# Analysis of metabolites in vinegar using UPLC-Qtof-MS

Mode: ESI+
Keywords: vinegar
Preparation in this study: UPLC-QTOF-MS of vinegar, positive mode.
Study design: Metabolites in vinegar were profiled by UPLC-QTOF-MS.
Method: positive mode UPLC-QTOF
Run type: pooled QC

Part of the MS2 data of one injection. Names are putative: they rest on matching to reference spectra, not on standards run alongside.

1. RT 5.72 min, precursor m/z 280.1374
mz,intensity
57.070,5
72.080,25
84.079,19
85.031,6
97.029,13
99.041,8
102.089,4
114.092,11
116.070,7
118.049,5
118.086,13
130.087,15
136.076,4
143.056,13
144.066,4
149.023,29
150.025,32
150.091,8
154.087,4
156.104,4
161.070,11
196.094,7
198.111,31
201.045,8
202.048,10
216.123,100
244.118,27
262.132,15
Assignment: C11H22NO7+; most likely C11H21NO7 as [M+H]+. No structure assigned.
Annotated peaks: m/z 244.118 C11H18NO5+ loss of 2 H2O | m/z 216.123 C10H18NO4+ loss of CH2O2 + H2O | m/z 198.111 C10H16NO3+ loss of CH6O4 | m/z 196.094 C10H14NO3+ loss of CH8O4 | m/z 150.091 C9H12NO+ | m/z 149.023 C8H5O3+ | m/z 144.066 C6H10NO3+ | m/z 136.076 C8H10NO+ | m/z 130.087 C6H12NO2+ | m/z 118.086 C5H12NO2+ | m/z 118.049 C4H8NO3+ | m/z 116.070 C5H10NO2+ | m/z 114.092 C6H12NO+ | m/z 97.029 C5H5O2+ | m/z 84.079 C5H10N+ | m/z 72.080 C4H10N+ | m/z 57.070 C4H9+
Chance of each structure for C11H21NO7 [M+H]+: CC(C)C(NCC(=O)C(O)C(O)C(O)CO)C(=O)O (22%) | N-(1-Deoxy-1-fructosyl)valine, CC(C)C(NCC1(O)OC(CO)C(O)C1O)C(=O)O (20%) | N-(1-deoxy-fructopyranos-1-yl)-valine betaine, CC(C)C(NCC1(O)OCC(O)C(O)C1O)C(=O)O (19%) | CC(C)C(NC(C=O)C(O)C(O)C(O)CO)C(=O)O (8%) | something else (31%)

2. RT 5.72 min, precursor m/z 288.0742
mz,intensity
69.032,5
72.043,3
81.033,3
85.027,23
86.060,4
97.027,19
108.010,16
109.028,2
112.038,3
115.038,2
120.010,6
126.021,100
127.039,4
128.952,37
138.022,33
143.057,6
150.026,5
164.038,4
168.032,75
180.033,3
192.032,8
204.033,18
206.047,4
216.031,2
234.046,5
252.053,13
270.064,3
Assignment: C8H18NO8S+; most likely C8H17NO8S as [M+H]+. No structure assigned.
Annotated peaks: m/z 252.053 C8H14NO6S+ loss of 2 H2O | m/z 204.033 C7H10NO4S+ loss of CH8O4 | m/z 192.032 C6H10NO4S+ loss of C2H8O4 | m/z 168.032 C4H10NO4S+ | m/z 164.038 C5H10NO3S+ | m/z 138.022 C3H8NO3S+ | m/z 126.021 C2H8NO3S+ | m/z 120.010 C3H6NO2S+ | m/z 108.010 C2H6NO2S+ | m/z 97.027 C5H5O2+ | m/z 85.027 C4H5O2+ | m/z 69.032 C4H5O+
Chance of each structure for C8H17NO8S [M+H]+: O=C(CNCCS(=O)(=O)O)C(O)C(O)C(O)CO (24%) | O=CC(NCCS(=O)(=O)O)C(O)C(O)C(O)CO (in silico) (12%) | something else (64%)

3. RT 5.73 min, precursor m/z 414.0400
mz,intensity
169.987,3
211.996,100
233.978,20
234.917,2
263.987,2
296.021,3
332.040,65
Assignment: No confident match or formula.

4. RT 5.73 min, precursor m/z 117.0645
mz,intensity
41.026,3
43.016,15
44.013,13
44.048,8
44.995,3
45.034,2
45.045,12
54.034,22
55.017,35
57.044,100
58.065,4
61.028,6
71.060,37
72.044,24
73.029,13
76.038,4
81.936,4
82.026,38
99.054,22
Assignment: C4H9N2O2+; most likely C4H8N2O2 as [M+H]+. No structure assigned. Class: Carboxylic acids and derivatives.
Annotated peaks: m/z 99.054 C4H7N2O+ loss of H2O | m/z 82.026 C4H4NO+ loss of H2O + NH3 | m/z 76.038 C2H6NO2+ loss of C2H3N | m/z 73.029 C3H5O2+ loss of CH4N2 | m/z 72.044 C3H6NO+ loss of CH3NO | m/z 71.060 C3H7N2+ loss of CH2O2 | m/z 61.028 C2H5O2+ loss of C2H4N2 | m/z 57.044 C2H5N2+ loss of C2H4O2 | m/z 55.017 C3H3O+ loss of CH6N2O | m/z 54.034 C3H4N+ loss of CH5NO2 | m/z 44.048 C2H6N+ loss of C2H3NO2 | m/z 44.013 CH2NO+ loss of C3H7NO | m/z 43.016 C2H3O+ loss of C2H6N2O
Chance of each structure for C4H8N2O2 [M+H]+: 3-(aminomethylideneamino)propanoic acid, NC=NCCC(=O)O (41%) | 5,5-diaminooxolan-2-one, NC1(N)CCC(=O)O1 (4%) | 4,4-diaminobut-3-enoic acid, NC(N)=CCC(=O)O (4%) | 4,6-dihydro-1H-pyrimidine-5,5-diol, OC1(O)CN=CNC1 (4%) | something else (47%)

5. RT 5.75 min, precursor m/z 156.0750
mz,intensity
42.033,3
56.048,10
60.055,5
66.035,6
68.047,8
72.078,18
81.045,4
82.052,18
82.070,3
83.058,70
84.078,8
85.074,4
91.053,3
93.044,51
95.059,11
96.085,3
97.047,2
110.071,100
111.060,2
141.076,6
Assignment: histidine, C6H9N3O2, [M+H]+, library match (level 2). SMILES c1(CC(N)C(=O)O)c[nH]cn1. Compound class: Carboxylic acids and derivatives.
Annotated peaks: m/z 110.071 C5H8N3+ histidine immonium | m/z 95.059 C5H7N2+ loss of CH3NO2 | m/z 93.044 C5H5N2+ loss of CH5NO2 | m/z 83.058 C4H7N2+ (*Cc1c[nH]cn1) | m/z 81.045 C4H5N2+ (*Cc1c[nH]cn1) | m/z 56.048 C3H6N+

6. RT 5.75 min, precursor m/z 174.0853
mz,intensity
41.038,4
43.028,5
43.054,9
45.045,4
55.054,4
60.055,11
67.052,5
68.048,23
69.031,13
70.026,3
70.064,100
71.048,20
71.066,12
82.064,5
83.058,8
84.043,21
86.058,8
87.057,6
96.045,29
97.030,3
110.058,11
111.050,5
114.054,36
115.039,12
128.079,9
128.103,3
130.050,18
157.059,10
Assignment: C6H12N3O3+; most likely C6H11N3O3 as [M+H]+. No structure assigned. Class: Carboxylic acids and derivatives.
Annotated peaks: m/z 157.059 C6H9N2O3+ loss of NH3 | m/z 130.050 C5H8NO3+ loss of CH4N2 | m/z 128.079 C5H10N3O+ loss of CH2O2 | m/z 115.039 C5H7O3+ loss of CH5N3 | m/z 114.054 C5H8NO2+ loss of CH4N2O | m/z 96.045 C5H6NO+ loss of CH6N2O2 | m/z 87.057 C3H7N2O+ loss of C3H5NO2 | m/z 86.058 C4H8NO+ loss of C2H4N2O2 | m/z 84.043 C4H6NO+ loss of C2H6N2O2 | m/z 83.058 C4H7N2+ loss of C2H5NO3 | m/z 82.064 C5H8N+ loss of CH4N2O3 | m/z 71.048 C4H7O+ | m/z 70.064 C4H8N+ | m/z 68.048 C4H6N+ | m/z 67.052 C5H7+ | m/z 43.054 C3H7+ | m/z 41.038 C3H5+
Chance of each structure for C6H11N3O3 [M+H]+: 2-oxoarginine, N=C(N)NCCCC(=O)C(=O)O (29%) | 5-(hydrazinylmethylideneamino)-2-oxopentanoic acid, NN=CNCCCC(=O)C(=O)O (4%) | something else (67%)

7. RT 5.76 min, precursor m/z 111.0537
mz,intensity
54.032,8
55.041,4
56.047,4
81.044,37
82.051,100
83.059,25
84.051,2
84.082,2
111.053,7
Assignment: C5H7N2O+; most likely C5H6N2O as [M+H]+. No structure assigned. Class: Azoles.
Annotated peaks: m/z 111.053 precursor | m/z 83.059 C4H7N2+ loss of CO | m/z 81.044 C4H5N2+ loss of CH2O | m/z 56.047 C3H6N+ loss of C2HNO | m/z 54.032 C3H4N+ loss of C2H3NO
Chance of each structure for C5H6N2O [M+H]+: Imidazole-4-acetaldehyde, O=CCc1c[nH]cn1 (49%) | something else (51%)

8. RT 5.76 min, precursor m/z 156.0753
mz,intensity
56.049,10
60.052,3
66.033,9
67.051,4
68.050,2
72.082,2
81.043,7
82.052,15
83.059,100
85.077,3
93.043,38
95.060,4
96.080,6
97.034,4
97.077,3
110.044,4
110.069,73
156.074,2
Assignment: Neutral formula C6H9N3O2 ([M+H]+); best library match histidine, SMILES NC(Cc1c[nH]cn1)C(=O)O.
Annotated peaks: m/z 156.074 precursor | m/z 110.069 C5H8N3+ histidine immonium | m/z 95.060 C5H7N2+ loss of CH3NO2 | m/z 93.043 C5H5N2+ loss of CH5NO2 | m/z 83.059 C4H7N2+ (*Cc1c[nH]cn1) | m/z 81.043 C4H5N2+ (*Cc1c[nH]cn1) | m/z 68.050 C4H6N+ loss of C2H4N2O2 | m/z 66.033 C4H4N+ loss of C2H6N2O2 | m/z 56.049 C3H6N+

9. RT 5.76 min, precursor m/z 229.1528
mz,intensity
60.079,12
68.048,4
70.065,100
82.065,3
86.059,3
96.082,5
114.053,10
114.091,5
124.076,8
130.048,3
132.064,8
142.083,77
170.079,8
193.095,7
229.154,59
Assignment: Composition C11H21N2O3+; not identified further.
Annotated peaks: m/z 229.154 precursor | m/z 170.079 C8H12NO3+ loss of C3H9N | m/z 132.064 C5H10NO3+ loss of C6H11N | m/z 124.076 C7H10NO+ | m/z 114.091 C6H12NO+ | m/z 114.053 C5H8NO2+ | m/z 96.082 C6H10N+ | m/z 70.065 C4H8N+ | m/z 68.048 C4H6N+ | m/z 60.079 C3H10N+
Chance of each structure for C11H20N2O3 [M]+: Tmap, CC(C(=O)N1CCCC1C(=O)[O-])[N+](C)(C)C (30%) | something else (70%)

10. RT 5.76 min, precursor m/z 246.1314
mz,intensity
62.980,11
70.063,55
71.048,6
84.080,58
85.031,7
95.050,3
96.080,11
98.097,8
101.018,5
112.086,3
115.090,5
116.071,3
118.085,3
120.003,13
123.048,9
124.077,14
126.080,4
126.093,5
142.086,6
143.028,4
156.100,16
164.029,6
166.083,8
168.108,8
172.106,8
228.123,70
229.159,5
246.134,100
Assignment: Precursor ion composition C11H20NO5+; no structure assigned.
Annotated peaks: m/z 246.134 precursor | m/z 228.123 C11H18NO4+ loss of H2O | m/z 156.100 C8H14NO2+ loss of C3H6O3 | m/z 142.086 C7H12NO2+ | m/z 118.085 C5H12NO2+ | m/z 116.071 C5H10NO2+ | m/z 98.097 C6H12N+ | m/z 96.080 C6H10N+ | m/z 95.050 C6H7O+ | m/z 84.080 C5H10N+ | m/z 71.048 C4H7O+ | m/z 70.063 C4H8N+

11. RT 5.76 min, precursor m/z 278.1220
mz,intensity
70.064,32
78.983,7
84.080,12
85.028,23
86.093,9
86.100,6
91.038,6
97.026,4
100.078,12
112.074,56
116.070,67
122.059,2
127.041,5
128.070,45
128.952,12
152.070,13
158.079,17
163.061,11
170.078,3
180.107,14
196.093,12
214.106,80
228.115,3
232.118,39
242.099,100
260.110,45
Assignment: C11H20NO7+; most likely C11H19NO7 as [M+H]+. No structure assigned.
Annotated peaks: m/z 260.110 C11H18NO6+ loss of H2O | m/z 242.099 C11H16NO5+ loss of 2 H2O | m/z 232.118 C10H18NO5+ loss of CH2O2 | m/z 214.106 C10H16NO4+ loss of CH2O2 + H2O | m/z 163.061 C6H11O5+ | m/z 158.079 C7H12NO3+ | m/z 152.070 C8H10NO2+ | m/z 128.070 C6H10NO2+ | m/z 116.070 C5H10NO2+ | m/z 112.074 C6H10NO+ | m/z 91.038 C3H7O3+ | m/z 85.028 C4H5O2+ | m/z 84.080 C5H10N+ | m/z 70.064 C4H8N+
Chance of each structure for C11H19NO7 [M+H]+: O=C(O)C1CCCN1CC1(O)OCC(O)C(O)C1O (9%) | N-(1-Deoxy-1-fructosyl)proline, O=C(O)C1CCCN1CC1(O)OC(CO)C(O)C1O (7%) | O=C(O)C1CCCN1C1C(O)OC(CO)C(O)C1O (4%) | O=CC(O)C(O)C(O)C(O)CN1CCCC1C(=O)O (in silico) (3%) | something else (77%)

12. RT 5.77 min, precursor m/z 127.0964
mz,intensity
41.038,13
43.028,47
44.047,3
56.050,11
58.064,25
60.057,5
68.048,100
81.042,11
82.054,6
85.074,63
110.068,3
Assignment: C5H11N4+; most likely C5H10N4 as [M+H]+. No structure assigned.
Annotated peaks: m/z 85.074 C4H9N2+ loss of CH2N2 | m/z 68.048 C4H6N+ loss of CH5N3 | m/z 58.064 C3H8N+ loss of C2H3N3 | m/z 56.050 C3H6N+ loss of C2H5N3 | m/z 41.038 C3H5+ loss of C2H6N4
Chance of each structure for C5H10N4 [M+H]+: 2-(3-cyanopropyl)guanidine, N#CCCCN=C(N)N (31%) | CC1CC=NN1C(=N)N (in silico) (3%) | something else (66%)

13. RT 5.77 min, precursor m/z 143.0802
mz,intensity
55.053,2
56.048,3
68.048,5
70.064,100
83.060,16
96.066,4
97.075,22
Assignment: C6H11N2O2+; most likely C6H10N2O2 as [M+H]+. No structure assigned. Class: Carboxylic acids and derivatives.
Annotated peaks: m/z 97.075 C5H9N2+ loss of CH2O2 | m/z 83.060 C4H7N2+ loss of C2H4O2 | m/z 70.064 C4H8N+ loss of C2H3NO2 | m/z 68.048 C4H6N+ loss of C2H5NO2
Chance of each structure for C6H10N2O2 [M+H]+: N=CN1CCCC1C(=O)O (in silico) (14%) | 4,5,6,7-tetrahydro-1H-1,3-diazepine-7-carboxylic acid, O=C(O)C1CCCN=CN1 (4%) | 1-methyl-5,6-dihydro-4H-pyrimidine-4-carboxylic acid, CN1C=NC(C(=O)O)CC1 (3%) | something else (79%)

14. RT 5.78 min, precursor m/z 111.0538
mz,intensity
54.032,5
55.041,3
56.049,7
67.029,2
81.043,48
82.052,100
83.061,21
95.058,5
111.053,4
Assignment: C5H7N2O+; most likely C5H6N2O as [M+H]+. No structure assigned. Class: Azoles.
Annotated peaks: m/z 111.053 precursor | m/z 83.061 C4H7N2+ loss of CO | m/z 81.043 C4H5N2+ loss of CH2O | m/z 56.049 C3H6N+ loss of C2HNO | m/z 54.032 C3H4N+ loss of C2H3NO
Chance of each structure for C5H6N2O [M+H]+: Imidazole-4-acetaldehyde, O=CCc1c[nH]cn1 (49%) | something else (51%)

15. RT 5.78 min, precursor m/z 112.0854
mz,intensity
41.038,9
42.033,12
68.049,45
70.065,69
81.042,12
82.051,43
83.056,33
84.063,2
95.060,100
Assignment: Formula C5H9N3, ion [M+H]+. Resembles Histamine (NCCc1cnc[nH]1) but not peak for peak; possibly an isomer.
Annotated peaks: m/z 95.060 C5H7N2+ loss of NH3 | m/z 68.049 C4H6N+ loss of CH4N2 | m/z 42.033 C2H4N+ loss of C3H6N2 | m/z 41.038 C3H5+ loss of C2H5N3

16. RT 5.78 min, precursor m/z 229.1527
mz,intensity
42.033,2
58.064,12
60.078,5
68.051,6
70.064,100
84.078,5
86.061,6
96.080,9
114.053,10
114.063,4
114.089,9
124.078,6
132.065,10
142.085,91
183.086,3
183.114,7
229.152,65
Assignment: Composition C11H21N2O3+; not identified further.
Annotated peaks: m/z 229.152 precursor | m/z 142.085 C7H12NO2+ loss of C4H9NO | m/z 132.065 C5H10NO3+ loss of C6H11N | m/z 114.089 C6H12NO+ | m/z 114.053 C5H8NO2+ | m/z 96.080 C6H10N+ | m/z 86.061 C4H8NO+ | m/z 70.064 C4H8N+ | m/z 58.064 C3H8N+
Chance of each structure for C11H20N2O3 [M]+: Tmap, CC(C(=O)N1CCCC1C(=O)[O-])[N+](C)(C)C (30%) | something else (70%)

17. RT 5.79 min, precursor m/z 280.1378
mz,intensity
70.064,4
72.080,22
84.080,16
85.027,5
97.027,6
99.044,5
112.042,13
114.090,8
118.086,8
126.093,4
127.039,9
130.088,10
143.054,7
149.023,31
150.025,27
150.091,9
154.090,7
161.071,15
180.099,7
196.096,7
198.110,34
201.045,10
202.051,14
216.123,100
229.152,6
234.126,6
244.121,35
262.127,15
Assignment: C11H22NO7+; most likely C11H21NO7 as [M+H]+. No structure assigned. Class: Carboxylic acids and derivatives.
Annotated peaks: m/z 262.127 C11H20NO6+ loss of H2O | m/z 216.123 C10H18NO4+ loss of CH2O2 + H2O | m/z 198.110 C10H16NO3+ loss of CH6O4 | m/z 196.096 C10H14NO3+ loss of CH8O4 | m/z 150.091 C9H12NO+ | m/z 149.023 C8H5O3+ | m/z 127.039 C6H7O3+ | m/z 118.086 C5H12NO2+ | m/z 114.090 C6H12NO+ | m/z 99.044 C5H7O2+ | m/z 97.027 C5H5O2+ | m/z 85.027 C4H5O2+ | m/z 84.080 C5H10N+ | m/z 72.080 C4H10N+ | m/z 70.064 C4H8N+
Chance of each structure for C11H21NO7 [M+H]+: CC(C)C(NCC(=O)C(O)C(O)C(O)CO)C(=O)O (22%) | N-(1-Deoxy-1-fructosyl)valine, CC(C)C(NCC1(O)OC(CO)C(O)C1O)C(=O)O (20%) | N-(1-deoxy-fructopyranos-1-yl)-valine betaine, CC(C)C(NCC1(O)OCC(O)C(O)C1O)C(=O)O (19%) | CC(C)C(NC(C=O)C(O)C(O)C(O)CO)C(=O)O (8%) | something else (31%)

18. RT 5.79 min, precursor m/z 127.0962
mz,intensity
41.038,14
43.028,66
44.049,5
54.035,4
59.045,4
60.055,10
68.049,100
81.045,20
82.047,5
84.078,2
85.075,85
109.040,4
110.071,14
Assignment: C5H11N4+; most likely C5H10N4 as [M+H]+. No structure assigned. Class: Organonitrogen compounds.
Annotated peaks: m/z 110.071 C5H8N3+ loss of NH3 | m/z 85.075 C4H9N2+ loss of CH2N2 | m/z 81.045 C4H5N2+ loss of CH6N2 | m/z 68.049 C4H6N+ loss of CH5N3 | m/z 44.049 C2H6N+ loss of C3H5N3 | m/z 41.038 C3H5+ loss of C2H6N4
Chance of each structure for C5H10N4 [M+H]+: 2-(3-cyanopropyl)guanidine, N#CCCCN=C(N)N (31%) | CC1CC=NN1C(=N)N (in silico) (3%) | something else (66%)

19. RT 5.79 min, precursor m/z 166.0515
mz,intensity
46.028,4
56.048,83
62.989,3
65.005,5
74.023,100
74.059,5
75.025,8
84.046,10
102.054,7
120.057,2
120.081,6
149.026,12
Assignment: [M+H]+, C5H11NO3S, C[S+]([O-])CCC(N)C(=O)O, Methionine sulfoxide [level 2] Isomers are not excluded.
Annotated peaks: m/z 149.026 C5H9O3S+ loss of NH3 | m/z 102.054 C4H8NO2+ (*CCC(N)C(=O)O) | m/z 74.059 C3H8NO+ loss of C2H4O2S | m/z 74.023 C2H4NO2+ loss of C3H8OS | m/z 65.005 CH5OS+ | m/z 62.989 CH3OS+ | m/z 56.048 C3H6N+

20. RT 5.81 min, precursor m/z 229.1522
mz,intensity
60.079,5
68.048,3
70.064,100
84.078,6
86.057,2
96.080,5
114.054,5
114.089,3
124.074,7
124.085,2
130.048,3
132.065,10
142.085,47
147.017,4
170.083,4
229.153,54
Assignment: Composition C11H21N2O3+; not identified further. Class: Carboxylic acids and derivatives.
Annotated peaks: m/z 229.153 precursor | m/z 142.085 C7H12NO2+ loss of C4H9NO | m/z 132.065 C5H10NO3+ loss of C6H11N | m/z 124.074 C7H10NO+ | m/z 114.054 C5H8NO2+ | m/z 96.080 C6H10N+ | m/z 70.064 C4H8N+ | m/z 60.079 C3H10N+
Chance of each structure for C11H20N2O3 [M]+: Tmap, CC(C(=O)N1CCCC1C(=O)[O-])[N+](C)(C)C (30%) | something else (70%)
